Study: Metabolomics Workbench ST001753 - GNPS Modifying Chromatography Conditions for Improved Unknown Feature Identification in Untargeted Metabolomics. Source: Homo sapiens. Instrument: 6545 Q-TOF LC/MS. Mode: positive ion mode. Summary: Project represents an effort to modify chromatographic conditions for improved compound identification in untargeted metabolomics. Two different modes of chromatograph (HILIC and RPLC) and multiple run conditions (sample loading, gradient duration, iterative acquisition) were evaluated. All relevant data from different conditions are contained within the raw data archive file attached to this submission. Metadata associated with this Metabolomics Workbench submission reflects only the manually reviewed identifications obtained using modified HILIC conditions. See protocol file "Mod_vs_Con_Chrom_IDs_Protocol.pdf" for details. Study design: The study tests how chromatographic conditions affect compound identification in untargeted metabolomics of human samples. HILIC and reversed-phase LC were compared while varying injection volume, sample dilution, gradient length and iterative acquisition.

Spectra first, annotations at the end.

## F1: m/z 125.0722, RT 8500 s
strong (>30%): 42.0346 [C2H4N+ (loss of C4H5NO)] 84.0434 [C4H6NO+ (loss of C2H3N)] 125.0724
medium (5-30%): 43.0178 [C2H3O+ (loss of C4H6N2)] 55.0541 [C4H7+ (loss of C2H2N2O)] 67.0532 [C5H7+ (loss of CH2N2O)] 83.0605 [C4H7N2+ (loss of C2H2O)]
weak (<5%): 42.0639
## F2: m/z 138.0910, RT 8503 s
strong (>30%): 121.0885 [C8H11N+•] 138.0914 [C8H12NO+ precursor]
medium (5-30%): 77.0384 [C6H5+ (loss of C2H7NO)] 79.0527 93.0688 [C7H9+ (loss of CH3NO)] 94.0643 [C6H8N+ (loss of C2H4O)] 95.0720 110.0953 [C7H12N+ (loss of CO)]
weak (<5%): 41.0384 [C3H5+ (loss of C5H7NO)] 43.0174 [C2H3O+ (loss of C6H9N)] 66.0456 80.0480 81.0577 82.0674 91.0547 96.0799 [C6H10N+ (loss of C2H2O)] 108.0796 [C7H10N+ (loss of CH2O)] 120.0796 [C8H10N+ (loss of H2O)] 122.0623 123.0659
## F3: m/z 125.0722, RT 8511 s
strong (>30%): 42.0345 [C2H4N+ (loss of C4H5NO)] 43.0187 [C2H3O+ (loss of C4H6N2)] 84.0452 [C4H6NO+ (loss of C2H3N)]
medium (5-30%): 55.0545 [C4H7+ (loss of C2H2N2O)] 57.0545 69.0438 [C3H5N2+ (loss of C3H4O)] 83.0603 [C4H7N2+ (loss of C2H2O)] 125.0734
weak (<5%): 42.0582 43.0516 66.0343 101.8753 108.0628
## F4: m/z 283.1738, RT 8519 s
strong (>30%): 45.0343 [C2H5O+] 89.0601 [C4H9O2+]
medium (5-30%): 109.1012 [C8H13+] 133.0858 [C6H13O3+] 177.0886
weak (<5%): 43.0545 87.0429 95.0818 107.0835 109.0624 131.0690 138.1349 221.0693 223.1496 237.0784
## F5: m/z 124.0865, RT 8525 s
strong (>30%): 42.0344 [C2H4N+ (loss of C4H6N2)] 83.0608 [C4H7N2+ (loss of C2H3N)] 124.0865 [C6H10N3+ precursor]
medium (5-30%): 66.0338 [C4H4N+ (loss of C2H6N2)] 107.0586
weak (<5%): 96.0439 106.0652
## F6: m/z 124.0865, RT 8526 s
strong (>30%): 42.0344 [C2H4N+ (loss of C4H6N2)] 83.0606 [C4H7N2+ (loss of C2H3N)] 124.0861 [C6H10N3+ precursor]
medium (5-30%): 94.0720 107.0602 [C6H7N2+ (loss of NH3)]
weak (<5%): 43.0290 66.0345 [C4H4N+ (loss of C2H6N2)] 69.0446 83.9691 91.0553 96.0888 97.0257 106.0637
## F7: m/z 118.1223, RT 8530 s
strong (>30%): 44.0501 [C2H6N+ (loss of C4H10O)] 45.0341 [C2H5O+ (loss of C4H11N)] 58.0656 [C3H8N+ (loss of C3H8O)] 59.0733 72.0813 [C4H10N+ (loss of C2H6O)] 100.1123 [C6H14N+ (loss of H2O)]
medium (5-30%): 42.0342 46.0650 [C2H8N+ (loss of C4H8O)] 74.0964 [C4H12N+ (loss of C2H4O)] 118.1225 [C6H16NO+ precursor]
weak (<5%): 43.0183 73.9961 86.0963 88.0784 90.0919
## F8: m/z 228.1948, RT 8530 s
strong (>30%): 55.0550 [C4H7+] 56.0217 67.0535 [C5H7+] 69.0700 [C5H9+] 85.1009 [C6H13+] 95.0852 [C7H11+] 163.1497 185.1184
medium (5-30%): 56.0506 81.0687 96.0907 109.1003 [C8H13+] 173.1308
weak (<5%): 56.0641
## F9: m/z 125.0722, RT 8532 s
strong (>30%): 42.0340 [C2H4N+ (loss of C4H5NO)] 43.0186 [C2H3O+ (loss of C4H6N2)] 58.0666 84.0443 [C4H6NO+ (loss of C2H3N)] 84.0626
medium (5-30%): 41.0390 [C3H5+ (loss of C3H4N2O)] 66.0331 [C4H4N+ (loss of C2H5NO)] 69.0453 [C3H5N2+ (loss of C3H4O)] 80.0514 83.0583 97.0767 [C5H9N2+ (loss of CO)] 110.0857
weak (<5%): 41.0624 43.0416 84.1024 108.0595 110.1152
## F10: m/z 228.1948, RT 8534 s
strong (>30%): 41.0401 55.0537 [C4H7+] 67.0525 81.0695 [C6H9+] 91.0532 [C7H7+] 97.1002 [C7H13+] 107.0846 [C8H11+] 133.0997 156.0780 166.8836 200.1654 [C11H22NO2+ (loss of C2H4)]
medium (5-30%): 85.0661 109.0968 123.1122
weak (<5%): 91.0824 107.1231
## F11: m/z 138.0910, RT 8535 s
strong (>30%): 121.0884 [C8H11N+•] 138.0906 [C8H12NO+ precursor]
medium (5-30%): 43.0192 56.0500 [C3H6N+ (loss of C5H6O)] 95.0725 96.0788 106.0642 [C7H8N+ (loss of CH4O)]
weak (<5%): 42.0331 [C2H4N+ (loss of C6H8O)] 79.0544 [C6H7+ (loss of C2H5NO)] 82.0652 [C5H8N+ (loss of C3H4O)] 83.0598 91.0493 110.0951 120.0794 122.0569
## F12: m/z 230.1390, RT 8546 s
strong (>30%): 230.1391 [C12H16N5+ precursor]
medium (5-30%): 42.0342 [C2H4N+] 43.0542 [C3H7+] 44.0488 [C2H6N+] 66.0337 [C4H4N+] 82.0642 [C5H8N+] 107.0600 [C6H7N2+] 124.0869 [C6H10N3+] 148.0846 149.0799 189.1114
weak (<5%): 57.0695 [C4H9+] 58.0656 [C3H8N+] 80.0479 82.0980 148.9029 172.0843 190.1101 192.0526
## F13: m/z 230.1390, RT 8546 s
strong (>30%): 230.1383 [C12H16N5+ precursor]
medium (5-30%): 42.0338 [C2H4N+] 102.0906 124.0866 [C6H10N3+] 148.0856 149.0828 [C7H9N4+ (loss of C5H7N)] 172.0868 [C10H10N3+ (loss of C2H6N2)]
weak (<5%): 43.0546 66.0331 82.0643 [C5H8N+] 83.0608 [C4H7N2+] 107.0597 [C6H7N2+] 171.0710 189.1097
## F14: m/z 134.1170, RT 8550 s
strong (>30%): 86.0963 [C5H12N+ (loss of CH4O2)]
medium (5-30%): 42.0344 [C2H4N+ (loss of C4H12O2)] 44.0502 [C2H6N+ (loss of C4H10O2)] 53.0393 [C4H5+ (loss of C2H11NO2)] 64.9266 107.0585 116.1070 [C6H14NO+ (loss of H2O)] 134.1186 [C6H16NO2+ precursor]
weak (<5%): 58.0657
## F15: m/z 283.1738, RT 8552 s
strong (>30%): 45.0342 [C2H5O+] 89.0598 [C4H9O2+]
medium (5-30%): 59.0591 97.1004 [C7H13+] 133.0865 [C6H13O3+] 177.0867
weak (<5%): 55.0545 [C4H7+] 70.0639 125.0944 177.2132 205.1283
## F16: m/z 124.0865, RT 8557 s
strong (>30%): 42.0342 [C2H4N+ (loss of C4H6N2)] 83.0606 [C4H7N2+ (loss of C2H3N)] 124.0865 [C6H10N3+ precursor]
medium (5-30%): 107.0603 [C6H7N2+ (loss of NH3)]
weak (<5%): 53.0391 66.0338 [C4H4N+ (loss of C2H6N2)] 68.0570 77.0403 78.0359 79.0549 81.0563 106.0674 109.0528
## F17: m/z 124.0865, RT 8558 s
strong (>30%): 42.0343 [C2H4N+ (loss of C4H6N2)] 83.0610 [C4H7N2+ (loss of C2H3N)] 124.0866 [C6H10N3+ precursor]
weak (<5%): 43.0290 44.0208 44.0584 66.0335 [C4H4N+ (loss of C2H6N2)] 77.0384 106.0663 107.0599 107.0726
## F18: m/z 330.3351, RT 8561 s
strong (>30%): 330.3362 [C20H44NO2+ precursor]
medium (5-30%): 44.0487 [C2H6N+] 95.0856 [C7H11+] 106.0858 [C4H12NO2+] 312.3264 [C20H42NO+ (loss of H2O)]
weak (<5%): 45.0456 59.0591 73.0642 [C4H9O+] 106.1065 228.1026 285.2664 325.0078
## F19: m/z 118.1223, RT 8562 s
strong (>30%): 44.0504 45.0344 [C2H5O+ (loss of C4H11N)] 58.0657 [C3H8N+ (loss of C3H8O)] 59.0734 72.0806 [C4H10N+ (loss of C2H6O)]
medium (5-30%): 42.0341 46.0664 74.0968 [C4H12N+ (loss of C2H4O)] 90.0912 100.1113 [C6H14N+ (loss of H2O)] 118.1219 [C6H16NO+ precursor]
weak (<5%): 58.0874 67.9344 70.0662 88.0777 91.0525
## F20: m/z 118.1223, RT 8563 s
strong (>30%): 44.0499 [C2H6N+ (loss of C4H10O)] 58.0653 [C3H8N+ (loss of C3H8O)] 59.0732 72.0809 [C4H10N+ (loss of C2H6O)] 100.1123 [C6H14N+ (loss of H2O)]
medium (5-30%): 45.0340 [C2H5O+ (loss of C4H11N)] 70.0657 [C4H8N+ (loss of C2H8O)] 74.0963 [C4H12N+ (loss of C2H4O)] 92.0587 118.1222 [C6H16NO+ precursor]
weak (<5%): 41.0377
## F21: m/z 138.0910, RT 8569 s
strong (>30%): 121.0885 [C8H11N+•] 138.0911 [C8H12NO+ precursor]
medium (5-30%): 41.0392 [C3H5+ (loss of C5H7NO)] 42.0344 [C2H4N+ (loss of C6H8O)] 69.0704 [C5H9+ (loss of C3H3NO)] 79.0531 [C6H7+ (loss of C2H5NO)] 92.0577 94.0645 [C6H8N+ (loss of C2H4O)] 95.0723 96.0440 [C5H6NO+ (loss of C3H6)] 96.0797 [C6H10N+ (loss of C2H2O)] 110.0956 [C7H12N+ (loss of CO)] 120.0803 [C8H10N+ (loss of H2O)]
weak (<5%): 43.0191 69.0329 81.0557 81.0716 82.0642 [C5H8N+ (loss of C3H4O)] 91.0517 93.0705 [C7H9+ (loss of CH3NO)] 97.0739 106.0649 [C7H8N+ (loss of CH4O)] 121.1288 122.0558 136.0750
## F22: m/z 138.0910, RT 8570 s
strong (>30%): 121.0885 [C8H11N+•] 138.0912 [C8H12NO+ precursor]
medium (5-30%): 42.0343 [C2H4N+ (loss of C6H8O)] 79.0533 [C6H7+ (loss of C2H5NO)] 91.0541 [C7H7+ (loss of CH5NO)] 95.0729 96.0815 [C6H10N+ (loss of C2H2O)] 108.0787 110.0964 [C7H12N+ (loss of CO)] 120.0796 [C8H10N+ (loss of H2O)]
weak (<5%): 41.0387 [C3H5+ (loss of C5H7NO)] 43.0181 56.0486 67.0521 80.0477 81.0570 81.0679 93.0551 93.0692 94.0645 97.0685 106.0655 [C7H8N+ (loss of CH4O)] 121.1401 122.0567 122.0720

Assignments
F1 (125.0722): Composition C6H9N2O+; not identified further.
F2 (138.0910): Ion C8H12NO+, likely [M+H]+ of C8H11NO; structure open.
Chance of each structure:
- 2,4,6-Trimethylpyridine 1-oxide, Cc1cc(C)[n+]([O-])c(C)c1 as [M+H]+ (0.25)
- 1-hydroxy-2,4,5-trimethylpyridin-1-ium, Cc1cc(C)[n+](O)cc1C as [M]+ (0.13)
- 1-hydroxy-2,3,6-trimethylpyridin-1-ium, Cc1ccc(C)[n+](O)c1C as [M]+ (0.09)
- 1-hydroxy-2,3,4-trimethylpyridin-1-ium, Cc1cc[n+](O)c(C)c1C as [M]+ (0.07)
- 2,3,5-trimethyl-1-oxidopyridin-1-ium, Cc1cc(C)c(C)[n+]([O-])c1 as [M+H]+ (0.04)
- none of these (0.42)
F3 (125.0722): Composition C6H9N2O+; not identified further.
F4 (283.1738): [M+H]+ of C12H26O7: Hexaethylene glycol, OCCOCCOCCOCCOCCOCCO. Class: Organooxygen compounds.
Chance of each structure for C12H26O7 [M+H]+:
- Hexaethylene glycol, OCCOCCOCCOCCOCCOCCO (0.95)
- none of these (0.05)
F5 (124.0865): Composition C6H10N3+; not identified further. Estimated probability 1.00.
F6 (124.0865): Composition C6H10N3+; not identified further.
F7 (118.1223): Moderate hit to N,N-Diethylethanolamine, CCN(CC)CCO; C6H15NO as [M+H]+. The formula is firmer than the structure. Class: Organic nitrogen compounds / Organonitrogen compounds.
F8 (228.1948): Composition C13H26NO2+; not identified further.
F9 (125.0722): Composition C6H9N2O+; not identified further. Estimated probability 0.91.
F10 (228.1948): Composition C13H26NO2+; not identified further.
F11 (138.0910): Composition C8H12NO+; not identified further.
Chance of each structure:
- 2,4,6-Trimethylpyridine 1-oxide, Cc1cc(C)[n+]([O-])c(C)c1 as [M+H]+ (0.17)
- 1-hydroxy-3,4,5-trimethylpyridin-1-ium, Cc1c[n+](O)cc(C)c1C as [M]+ (0.09)
- 1-hydroxy-2,3,4-trimethylpyridin-1-ium, Cc1cc[n+](O)c(C)c1C as [M]+ (0.09)
- 1-hydroxy-2,3,6-trimethylpyridin-1-ium, Cc1ccc(C)[n+](O)c1C as [M]+ (0.08)
- 2,4,5-trimethyl-1-oxidopyridin-1-ium, Cc1cc(C)[n+]([O-])cc1C as [M+H]+ (0.04)
- none of these (0.53)
F12 (230.1390): Composition C12H16N5+; not identified further. Class: Diazines. Estimated probability 0.94.
F13 (230.1390): Composition C12H16N5+; not identified further. Class: Diazines. Estimated probability 0.94.
F14 (134.1170): Ion C6H16NO2+, likely [M+H]+ of C6H15NO2; structure open.
F15 (283.1738): [M+H]+ of C12H26O7: Hexaethylene glycol, OCCOCCOCCOCCOCCOCCO. Class: Organooxygen compounds. Estimated probability 0.95.
Chance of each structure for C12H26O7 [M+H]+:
- Hexaethylene glycol, OCCOCCOCCOCCOCCOCCO (0.95)
- none of these (0.05)
F16 (124.0865): Composition C6H10N3+; not identified further. Estimated probability 1.00.
F17 (124.0865): Composition C6H10N3+; not identified further. Estimated probability 1.00.
F18 (330.3351): Best ion formula, uncertain: C20H44NO2+. Estimated probability 0.87.
F19 (118.1223): C6H15NO, seen as [M+H]+. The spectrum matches N,N-Diethylethanolamine, CCN(CC)CCO (MSI level 2). (Organic nitrogen compounds > Organonitrogen compounds)
F20 (118.1223): C6H15NO, [M+H]+: N,N-Diethylethanolamine or an isomer (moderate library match). CCN(CC)CCO. (Organic nitrogen compounds > Organonitrogen compounds)
F21 (138.0910): Ion C8H12NO+, likely [M+H]+ of C8H11NO; structure open.
Chance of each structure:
- 2,4,6-Trimethylpyridine 1-oxide, Cc1cc(C)[n+]([O-])c(C)c1 as [M+H]+ (0.25)
- 1-hydroxy-2,4,5-trimethylpyridin-1-ium, Cc1cc(C)[n+](O)cc1C as [M]+ (0.13)
- 1-hydroxy-2,3,6-trimethylpyridin-1-ium, Cc1ccc(C)[n+](O)c1C as [M]+ (0.09)
- 1-hydroxy-2,3,4-trimethylpyridin-1-ium, Cc1cc[n+](O)c(C)c1C as [M]+ (0.07)
- 2,3,5-trimethyl-1-oxidopyridin-1-ium, Cc1cc(C)c(C)[n+]([O-])c1 as [M+H]+ (0.04)
- none of these (0.42)
F22 (138.0910): Ion C8H12NO+, likely [M+H]+ of C8H11NO; structure open. Estimated probability 0.72.
Chance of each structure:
- 2,4,6-Trimethylpyridine 1-oxide, Cc1cc(C)[n+]([O-])c(C)c1 as [M+H]+ (0.25)
- 1-hydroxy-2,4,5-trimethylpyridin-1-ium, Cc1cc(C)[n+](O)cc1C as [M]+ (0.13)
- 1-hydroxy-2,3,6-trimethylpyridin-1-ium, Cc1ccc(C)[n+](O)c1C as [M]+ (0.09)
- 1-hydroxy-2,3,4-trimethylpyridin-1-ium, Cc1cc[n+](O)c(C)c1C as [M]+ (0.07)
- 2,3,5-trimethyl-1-oxidopyridin-1-ium, Cc1cc(C)c(C)[n+]([O-])c1 as [M+H]+ (0.04)
- none of these (0.42)
